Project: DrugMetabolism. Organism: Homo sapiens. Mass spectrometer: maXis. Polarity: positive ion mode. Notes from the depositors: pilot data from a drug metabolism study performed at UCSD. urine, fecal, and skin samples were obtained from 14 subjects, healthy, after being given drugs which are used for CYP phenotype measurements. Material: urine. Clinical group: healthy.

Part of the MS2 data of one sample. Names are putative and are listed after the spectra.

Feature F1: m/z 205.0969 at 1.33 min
118.062 6
144.079 9 C10H10N+ loss of CH3NO2
146.059 27 C9H8NO+ loss of C2H5NO
159.088 7
160.061 2
160.095 2
170.057 5 C11H8NO+ loss of H2O + NH3
186.955 1
187.149 1
187.872 1
188.071 100 C11H10NO2+ loss of NH3
189.070 12
195.968 1
205.098 13 precursor
Feature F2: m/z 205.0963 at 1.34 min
117.051 1
118.060 2
130.065 2
132.076 3
143.068 3
144.077 5
146.057 22
147.061 3
159.088 4
188.069 100 C11H10NO2+ loss of NH3
189.071 8
205.098 11 precursor
Feature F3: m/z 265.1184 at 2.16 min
84.040 7
91.050 6 C2H7N2O2+
101.067 3
129.063 15
130.047 100
131.051 8
136.073 13
147.074 18 C5H11N2O3+
148.077 1
219.111 3 C12H15N2O2+ loss of CH2O2
220.095 1 C12H14NO3+ loss of CH3NO
247.108 6 C13H15N2O3+ loss of H2O
248.091 8 C13H14NO4+ loss of NH3
265.118 23 precursor
Feature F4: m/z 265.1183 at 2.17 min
83.056 1
84.040 7
91.050 5 C2H7N2O2+
101.067 3
129.063 14
130.047 100
131.050 6
136.073 13
147.074 19 C5H11N2O3+
219.112 3
247.108 5 C13H15N2O3+ loss of H2O
248.091 9 C13H14NO4+ loss of NH3
249.095 2
265.118 23 precursor
Feature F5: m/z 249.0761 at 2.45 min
121.061 40
145.062 51
147.079 47 C10H11O+
148.081 12
157.063 17 C11H9O+ loss of C2H4O4
161.059 17 C10H9O2+ loss of C3H4O3
173.058 100 C11H9O2+ loss of C2H4O3
174.064 37
185.057 66 C12H9O2+ loss of CH2O2 + H2O
186.064 20
203.069 33 C12H11O3+ loss of CH2O2
205.079 13
213.055 64 C13H9O3+ loss of 2 H2O
231.059 35
Feature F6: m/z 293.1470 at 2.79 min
115.045 2
124.039 1 C6H6NO2+
151.044 2
152.030 4 C5H7NNaO3+
169.054 5
197.076 10 C8H14NaO4+ loss of C5H8N2
203.076 3 C9H12N2NaO2+ loss of C4H10O2
204.070 2
218.080 2
240.004 2
249.071 2
276.083 2
276.122 5 C13H19NNaO4+ loss of NH3
293.148 100 precursor
Feature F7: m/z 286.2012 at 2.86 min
85.024 20
86.030 3
97.097 2
107.050 1 C7H7O+
125.087 1
143.105 1 C8H15O2+
144.101 2 C7H14NO2+
157.101 1 C12H13+
184.170 2 C11H22NO+
201.129 1
227.128 23 C12H19O4+ loss of C3H9N
228.132 2
239.187 2
286.202 100 precursor
Feature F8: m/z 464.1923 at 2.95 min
84.075 3
175.079 4
203.068 43 C12H11O3+
207.033 3
209.114 4
213.158 4
288.160 100 C17H22NO3+
289.161 22
290.168 4
291.281 4
297.097 4
332.133 3
461.144 4
464.192 81 precursor
Feature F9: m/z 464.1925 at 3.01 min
137.055 2
175.077 1
185.065 1
203.069 21 C12H11O3+
204.071 3
205.074 1
273.146 1
288.159 100 C17H22NO3+
289.164 13
290.147 1
290.177 1
330.161 2
461.226 2
464.193 81 precursor
Feature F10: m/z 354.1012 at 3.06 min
86.087 2
123.040 2
152.105 2
161.058 6 C10H9O2+
189.053 29 C11H9O3+
190.060 4
269.009 5 C11H9O6S+ loss of C5H11N
272.126 3
273.131 4
274.082 2
274.144 100 C16H20NO3+ loss of SO3
275.147 17
300.785 2
354.102 83 precursor
Feature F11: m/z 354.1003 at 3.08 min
112.077 2
161.056 4
162.065 3
189.054 22 C11H9O3+
190.062 3
195.141 2
222.964 2
254.114 4
273.132 5
274.143 75 C16H20NO3+ loss of SO3
275.145 10
317.203 2
349.295 3
354.100 100 precursor
Feature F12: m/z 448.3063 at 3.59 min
199.148 8 C15H19+
227.181 5
245.154 6 C16H21O2+
247.166 4 C16H23O2+
309.257 42 C23H33+
310.262 13
337.255 8
355.262 52 C24H35O2+ loss of C2H7NO3
356.273 5
373.269 12 C24H37O3+ loss of C2H5NO2
412.294 10
430.295 15 C26H40NO4+ loss of H2O
431.297 10
448.306 100 precursor
Feature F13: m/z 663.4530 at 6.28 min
298.063 4
327.078 5
439.204 10 C26H32O4P+
440.210 4
464.092 4
495.266 30 C30H40O4P+
496.271 19
551.337 38
552.327 13
552.369 5
607.392 40 C38H56O4P+ loss of C4H8
608.390 20
609.405 7
663.456 100 precursor
Feature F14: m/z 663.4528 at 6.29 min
251.043 3
327.081 3
383.139 9 C22H24O4P+
439.203 9 C26H32O4P+
440.206 6
495.266 35 C30H40O4P+
496.266 10
551.331 40 C34H48O4P+
552.332 13
553.320 5
607.392 49 C38H56O4P+ loss of C4H8
608.399 18
609.412 3
663.454 100 precursor

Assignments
F1 (205.0969): Tryptophan, C11H12N2O2, [M+H]+, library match (level 2). SMILES NC(Cc1c[nH]c2ccccc12)C(=O)O Could also be O=C(O)CNCc1c[nH]c2ccccc12. Class: Organoheterocyclic compounds > Indoles and derivatives.
F2 (205.0963): Neutral formula C11H12N2O2 ([M+H]+); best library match Tryptophan, SMILES OC(=O)C(N)Cc1c[nH]c2ccccc12. The isomer O=C(O)CNCc1c[nH]c2ccccc12 fits about as well. Compound class: Indoles and derivatives.
F3 (265.1184): C13H16N2O4, seen as [M+H]+. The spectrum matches Phenylacetylglutamine, NC(=O)CCC(NC(=O)Cc1ccccc1)C(=O)O (MSI level 2). (Organic acids and derivatives / Carboxylic acids and derivatives)
F4 (265.1183): Level 2: Phenylacetylglutamine | C13H16N2O4 | [M+H]+ | NC(=O)CCC(NC(=O)Cc1ccccc1)C(=O)O. (Organic acids and derivatives / Carboxylic acids and derivatives)
F5 (249.0761): The ion is C13H13O5+. This ion alone may not settle the call.
F6 (293.1470): The ion is C13H22N2NaO4+. Class: Carboxylic acids and derivatives.
F7 (286.2012): The ion is C15H28NO4+. Class: Fatty Acyls.
F8 (464.1923): C23H30NO9+; most likely C23H29NO9 as [M+H]+. No structure assigned. Class: Organooxygen compounds.
Chance of each structure for C23H29NO9 [M+H]+: COc1cc(C=CC=CC(=O)N2CCCCC2)ccc1OC1OC(C(=O)O)C(O)C(O)C1O (in silico) (0.20); something else (0.80)
F9 (464.1925): C23H30NO9+; most likely C23H29NO9 as [M+H]+. No structure assigned. Class: Organooxygen compounds.
Chance of each structure for C23H29NO9 [M+H]+: COc1cc(C=CC=CC(=O)N2CCCCC2)ccc1OC1OC(C(=O)O)C(O)C(O)C1O (in silico) (0.20); something else (0.80)
F10 (354.1012): C16H20NO6S+; most likely C16H19NO6S as [M+H]+. No structure assigned.
Chance of each structure for C16H19NO6S [M+H]+: O=C(C=CC=Cc1ccc(OS(=O)(=O)O)c(O)c1)N1CCCCC1 (in silico) (0.08); O=C(C=CC=Cc1ccc(O)c(OS(=O)(=O)O)c1)N1CCCCC1 (in silico) (0.07); something else (0.85)
F11 (354.1003): C16H20NO6S+; most likely C16H19NO6S as [M+H]+. No structure assigned.
Chance of each structure for C16H19NO6S [M+H]+: O=C(C=CC=Cc1ccc(OS(=O)(=O)O)c(O)c1)N1CCCCC1 (in silico) (0.08); O=C(C=CC=Cc1ccc(O)c(OS(=O)(=O)O)c1)N1CCCCC1 (in silico) (0.07); something else (0.85)
F12 (448.3063): C26H42NO5+; most likely C26H41NO5 as [M+H]+. No structure assigned. Class: Steroids and steroid derivatives.
Chance of each structure for C26H41NO5 [M+H]+: CC(CCC(=O)NCC(=O)O)C1CCC2C3CCC4CC(O)CCC4(C)C3CC(=O)C12C (in silico) (0.15); 7-oxo-glycolithocholate, CC(CCC(=O)NCC(=O)O)C1CCC2C3C(=O)CC4CC(O)CCC4(C)C3CCC12C (0.03); something else (0.82)
F13 (663.4530): C42H63O4P, [M+H]+: Tris(2,4-di-tert-butylphenyl)phosphate or an isomer (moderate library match). CC(C)(C)c1ccc(OP(=O)(Oc2ccc(C(C)(C)C)cc2C(C)(C)C)Oc2ccc(C(C)(C)C)cc2C(C)(C)C)c(C(C)(C)C)c1. Belongs to Organic acids and derivatives > Organic phosphoric acids and derivatives.
F14 (663.4528): C42H63O4P, seen as [M+H]+. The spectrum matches Tris(2,4-di-tert-butylphenyl)phosphate, CC(C)(C)c1ccc(OP(=O)(Oc2ccc(C(C)(C)C)cc2C(C)(C)C)Oc2ccc(C(C)(C)C)cc2C(C)(C)C)c(C(C)(C)C)c1 (MSI level 2). (Organic phosphoric acids and derivatives)
